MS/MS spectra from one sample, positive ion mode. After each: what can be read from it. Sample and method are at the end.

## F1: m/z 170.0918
96.068 (24), 97.078 (20), 109.056 (5), 109.073 (18), 124.087 (100, C6H10N3+ (loss of CH2O2)), 125.060 (6), 125.080 (9)
What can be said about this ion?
C7H12N3O2+; most likely C7H11N3O2 as [M+H]+. No structure assigned. tR 58 s.
Possible structures for C7H11N3O2 [M+H]+ (probability): 1-Methyl-L-histidine, Cn1cnc(CC(N)C(=O)O)c1 (0.22); none of these (0.78)

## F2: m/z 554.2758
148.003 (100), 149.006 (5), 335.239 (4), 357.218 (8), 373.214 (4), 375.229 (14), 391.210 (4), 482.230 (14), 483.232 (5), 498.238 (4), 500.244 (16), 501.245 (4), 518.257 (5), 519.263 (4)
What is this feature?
C26H45NNaO8S+; most likely C26H45NO8S as [M+Na]+. No structure assigned. tR 185 s.

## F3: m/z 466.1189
126.021 (18, C2H8NO3S+), 165.090 (90, C10H13O2+), 166.095 (12), 187.115 (4), 201.129 (5, C11H21OS+), 215.145 (8, C12H23OS+), 222.079 (15, C8H16NO4S+), 234.079 (14, C9H16NO4S+), 243.139 (18), 245.046 (100), 246.051 (13), 247.042 (5), 261.144 (4), 341.098 (6)
Annotation?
C18H28NO9S2+; most likely C18H27NO9S2 as [M+H]+. No structure assigned. tR 189 s.
Possible structures for C18H27NO9S2 [M+H]+ (probability): Cc1c(C)c2c(c(C)c1OS(=O)(=O)O)CCC(C)(CCC(=O)NCCS(=O)(=O)O)O2 (in silico) (0.22); none of these (0.78)

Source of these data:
Source given for the study: animalia
Instrument: maXis
Preparation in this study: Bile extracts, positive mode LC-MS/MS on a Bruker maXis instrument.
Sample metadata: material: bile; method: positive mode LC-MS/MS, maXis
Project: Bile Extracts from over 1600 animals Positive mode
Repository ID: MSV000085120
